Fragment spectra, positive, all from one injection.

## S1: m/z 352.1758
{243.1383, 148} C16H19O2+ loss of C2H7NO4
{271.1333, 266} C17H19O3+ loss of CH7NO3
{289.1437, 307} C17H21O4+ loss of CH5NO2
{299.1282, 183} C18H19O4+ loss of 2 H2O + NH3
{317.1388, 656} C18H21O5+ loss of H2O + NH3
{317.1754, 230}
{334.1664, 169}
{335.1495, 1000} C18H23O6+ loss of NH3
{335.1856, 176}
{352.1761, 400} C18H26NO6+ (precursor)
Best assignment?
Composition C18H26NO6+; not identified further. Retention time: 5.4 min.

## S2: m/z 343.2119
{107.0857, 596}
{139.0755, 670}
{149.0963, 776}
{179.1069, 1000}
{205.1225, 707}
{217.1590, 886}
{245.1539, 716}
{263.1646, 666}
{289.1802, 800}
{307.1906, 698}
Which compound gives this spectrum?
No annotation. Retention time: 5.3 min.

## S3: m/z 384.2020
{285.1485, 305} C18H21O3+ loss of CH9NO4
{303.1593, 495} C18H23O4+ loss of CH7NO3
{313.1439, 230} C19H21O4+ loss of H9NO3
{321.1332, 259} C17H21O6+ loss of C2H9NO
{321.1702, 349} C18H25O5+ loss of CH5NO2
{331.1545, 702} C19H23O5+ loss of 2 H2O + NH3
{349.1277, 450}
{349.1650, 1000} C19H25O6+ loss of H2O + NH3
{367.1376, 388}
{367.1759, 792} C19H27O7+ loss of NH3
What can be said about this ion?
Likely formula C19H26O7 ([M+NH4]+, ion C19H30NO7+). Retention time: 5.5 min.

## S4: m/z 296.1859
{95.0856, 108} C7H11+
{100.0758, 484} C5H10NO+ loss of C11H16O3
{123.0806, 474} C8H11O+ loss of C8H15NO3
{133.0862, 65}
{137.0963, 322} C9H13O+ loss of C7H13NO3
{165.0912, 90} C10H13O2+ loss of C6H13NO2
{183.1019, 201} C10H15O3+ loss of C6H11NO
{197.1174, 1000} C11H17O3+ loss of C5H9NO
{279.1232, 94}
{296.1863, 500} C16H26NO4+ (precursor)
Annotation?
Composition C16H26NO4+; not identified further. Retention time: 5.2 min.

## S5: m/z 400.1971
{89.0599, 439} C4H9O2+
{133.0862, 589} C6H13O3+
{215.1670, 364} C15H21N+•
{301.1439, 382} C18H21O4+ loss of CH9NO4
{319.1542, 481} C18H23O5+ loss of CH7NO3
{329.1382, 304} C19H21O5+ loss of H9NO3
{337.1651, 292} C18H25O6+ loss of CH5NO2
{347.1489, 643} C19H23O6+ loss of 2 H2O + NH3
{365.1598, 1000} C19H25O7+ loss of H2O + NH3
{383.1702, 491} C19H27O8+ loss of NH3
What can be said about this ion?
Composition C19H30NO8+; not identified further. Retention time: 5.2 min.

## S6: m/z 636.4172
{81.0702, 87} C6H9+
{87.0442, 153} C4H7O2+
{89.0599, 1000} C4H9O2+
{99.0806, 208} C6H11O+
{131.0706, 45} C6H11O3+
{133.0861, 821} C6H13O3+
{143.1069, 129} C8H15O2+
{177.1123, 153} C8H17O4+
{187.1331, 57} C10H19O3+
{619.3911, 53} C28H59O14+ loss of NH3
Identity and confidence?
Likely formula C28H58O14 ([M+NH4]+, ion C28H62NO14+). Retention time: 5.4 min.

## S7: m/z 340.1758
{100.1122, 1000}
{182.1542, 512} C11H20NO+ loss of C6H6O5
{209.1652, 393}
{210.1492, 806} C12H20NO2+ loss of C5H6O4
{213.1783, 527}
{227.1758, 635}
{259.1338, 231} C16H19O3+ loss of CH7NO3
{276.7283, 521}
{305.1392, 485} C17H21O5+ loss of H2O + NH3
{323.1493, 560} C17H23O6+ loss of NH3
What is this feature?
Composition C17H26NO6+; not identified further. Retention time: 5.2 min.

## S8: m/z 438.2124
{339.1593, 291} C21H23O4+ loss of CH9NO4
{357.1703, 393} C21H25O5+ loss of CH7NO3
{367.1539, 214} C22H23O5+ loss of H9NO3
{375.1390, 248}
{375.1848, 292}
{385.1646, 575} C22H25O6+ loss of 2 H2O + NH3
{403.1371, 269}
{403.1760, 1000} C22H27O7+ loss of H2O + NH3
{421.1445, 270}
{421.1922, 688}
Which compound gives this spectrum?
Likely formula C22H28O8 ([M+NH4]+, ion C22H32NO8+). Retention time: 5.5 min.

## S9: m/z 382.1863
{283.1334, 209} C18H19O3+ loss of CH9NO4
{301.1437, 452} C18H21O4+ loss of CH7NO3
{305.1392, 186} C17H21O5+ loss of C2H7NO2
{319.1543, 423} C18H23O5+ loss of CH5NO2
{329.1385, 438} C19H21O5+ loss of 2 H2O + NH3
{329.1756, 275}
{347.1492, 989} C19H23O6+ loss of H2O + NH3
{347.1862, 308}
{365.1599, 1000} C19H25O7+ loss of NH3
{382.1861, 195} C19H28NO7+ (precursor)
Best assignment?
Likely formula C19H24O7 ([M+NH4]+, ion C19H28NO7+). Retention time: 5.6 min.

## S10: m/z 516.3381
{85.0650, 179} C5H9O+
{87.0442, 584} C4H7O2+
{89.0599, 1000} C4H9O2+
{103.0390, 61} C4H7O3+
{117.0912, 73} C6H13O2+
{129.0911, 297} C7H13O2+
{133.0861, 643} C6H13O3+
{141.0912, 146} C8H13O2+
{173.1175, 122} C9H17O3+
{177.1124, 141} C8H17O4+
Which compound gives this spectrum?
Likely formula C23H46O11 ([M+NH4]+, ion C23H50NO11+). Retention time: 5.5 min.
Candidates for C23H46O11 [M+NH4]+, with the chance of each: C=CCOCCOCCOCCOCCOCCOCCOCCOCCOCCOCCO (0.31) | other (0.69)

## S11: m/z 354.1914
{187.0968, 756} C9H15O4+ loss of C9H13NO2
{255.1385, 220} C17H19O2+ loss of CH9NO4
{273.1489, 404} C17H21O3+ loss of CH7NO3
{291.1594, 325} C17H23O4+ loss of CH5NO2
{301.1439, 472} C18H21O4+ loss of 2 H2O + NH3
{319.1179, 279}
{319.1545, 1000} C18H23O5+ loss of H2O + NH3
{337.1279, 414}
{337.1655, 946} C18H25O6+ loss of NH3
{354.1942, 260} C18H28NO6+ (precursor)
Annotation?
Likely formula C18H24O6 ([M+NH4]+, ion C18H28NO6+). Retention time: 5.3 min.

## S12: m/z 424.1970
{297.1488, 213} C19H21O3+ loss of C2H9NO5
{325.1435, 273} C20H21O4+ loss of CH9NO4
{329.1387, 198} C19H21O5+ loss of C2H9NO3
{343.1543, 460} C20H23O5+ loss of CH7NO3
{361.1650, 400} C20H25O6+ loss of CH5NO2
{371.1488, 436} C21H23O6+ loss of 2 H2O + NH3
{371.1866, 303}
{389.1602, 1000} C21H25O7+ loss of H2O + NH3
{389.1981, 272}
{407.1700, 886} C21H27O8+ loss of NH3
Best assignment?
Likely formula C21H26O8 ([M+NH4]+, ion C21H30NO8+). Retention time: 5.5 min.

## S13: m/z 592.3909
{81.0702, 123} C6H9+
{87.0443, 165} C4H7O2+
{89.0599, 1000} C4H9O2+
{99.0806, 273} C6H11O+
{133.0861, 762} C6H13O3+
{143.1069, 149} C8H15O2+
{177.1125, 137} C8H17O4+
{187.1330, 82} C10H19O3+
{239.1493, 62} C10H23O6+
{575.3639, 125} C26H55O13+ loss of NH3
Identity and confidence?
Likely formula C26H54O13 ([M+NH4]+, ion C26H58NO13+). Retention time: 5.2 min.

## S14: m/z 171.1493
{83.0858, 121} C6H11+ loss of C3H8N2O
{89.0711, 764} C3H9N2O+ loss of C6H10
{93.0700, 25}
{97.0649, 43} C6H9O+ loss of C3H10N2
{100.1122, 274} C6H14N+ loss of C3H5NO
{107.0856, 26}
{135.1170, 39}
{142.1466, 77}
{171.1494, 1000} C9H19N2O+ (precursor)
Best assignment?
Likely formula C9H18N2O ([M+H]+, ion C9H19N2O+). Retention time: 5.6 min.

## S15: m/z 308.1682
{88.0759, 64} C4H10NO+
{151.0214, 488} C8H7OS+ loss of C9H19NO
{203.0892, 55} C13H15S+ loss of C4H11NO2
{221.0999, 1000} C13H17OS+ loss of C4H9NO
{308.1685, 157} C17H26NO2S+ (precursor)
Which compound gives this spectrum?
Composition C17H26NO2S+; not identified further. Retention time: 5.2 min.

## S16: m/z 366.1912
{267.1386, 187} C18H19O2+ loss of CH9NO4
{285.1488, 391} C18H21O3+ loss of CH7NO3
{303.1593, 275} C18H23O4+ loss of CH5NO2
{313.1439, 372} C19H21O4+ loss of 2 H2O + NH3
{331.1180, 179}
{331.1544, 962} C19H23O5+ loss of H2O + NH3
{348.1831, 140}
{349.1278, 292}
{349.1656, 1000} C19H25O6+ loss of NH3
{366.1933, 515} C19H28NO6+ (precursor)
Identity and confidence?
Composition C19H28NO6+; not identified further. Retention time: 5.3 min.

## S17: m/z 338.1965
{159.0807, 184} C11H11O+ loss of C7H17NO4
{175.1119, 176} C12H15O+ loss of C6H13NO4
{219.1021, 161} C13H15O3+ loss of C5H13NO2
{221.1172, 160} C13H17O3+ loss of C5H11NO2
{265.1074, 352} C14H17O5+ loss of C4H11N
{303.1231, 204}
{303.1594, 446} C18H23O4+ loss of H2O + NH3
{321.1335, 321}
{321.1701, 1000} C18H25O5+ loss of NH3
{338.1977, 217} C18H28NO5+ (precursor)
Identity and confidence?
Composition C18H28NO5+; not identified further. Retention time: 5.6 min.

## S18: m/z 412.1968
{313.1437, 352} C19H21O4+ loss of CH9NO4
{317.1385, 199} C18H21O5+ loss of C2H9NO3
{331.1544, 575} C19H23O5+ loss of CH7NO3
{341.1386, 221} C20H21O5+ loss of H9NO3
{349.1654, 314} C19H25O6+ loss of CH5NO2
{359.1490, 566} C20H23O6+ loss of 2 H2O + NH3
{359.1870, 198}
{377.1216, 196}
{377.1600, 1000} C20H25O7+ loss of H2O + NH3
{395.1708, 639} C20H27O8+ loss of NH3
What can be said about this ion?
Likely formula C20H26O8 ([M+NH4]+, ion C20H30NO8+). Retention time: 5.2 min.

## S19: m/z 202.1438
{83.0857, 101} C6H11+ loss of C4H9NO3
{97.1013, 349} C7H13+ loss of C3H7NO3
{107.0857, 330} C8H11+ loss of C2H9NO3
{124.1123, 97} C8H14N+ loss of C2H6O3
{125.0963, 494} C8H13O+ loss of C2H7NO2
{135.0806, 276} C9H11O+ loss of CH9NO2
{142.1228, 139} C8H16NO+ loss of C2H4O2
{152.1072, 156} C9H14NO+ loss of CH6O2
{153.0912, 221} C9H13O2+ loss of CH7NO
{170.1178, 1000} C9H16NO2+ loss of CH4O
Annotation?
Composition C10H20NO3+; not identified further. Retention time: 5.5 min.

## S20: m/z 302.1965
{81.0701, 189} C6H9+
{109.0649, 226} C7H9O+ loss of C8H19NO4
{141.0912, 252} C8H13O2+ loss of C7H15NO3
{165.0912, 237} C10H13O2+ loss of C5H15NO3
{203.1433, 517} C14H19O+ loss of CH9NO4
{221.1539, 461} C14H21O2+ loss of CH7NO3
{231.1383, 184} C15H19O2+ loss of H9NO3
{249.1488, 594} C15H21O3+ loss of 2 H2O + NH3
{267.1594, 1000} C15H23O4+ loss of H2O + NH3
{285.1699, 163} C15H25O5+ loss of NH3
Annotation?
Composition C15H28NO5+; not identified further. Retention time: 5.6 min.

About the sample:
Source given for the study: Ocean Environmental Samples
Instrument: Q Exactive
Method: Q Exactive
Study: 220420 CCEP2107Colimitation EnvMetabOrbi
Tags: Ocean
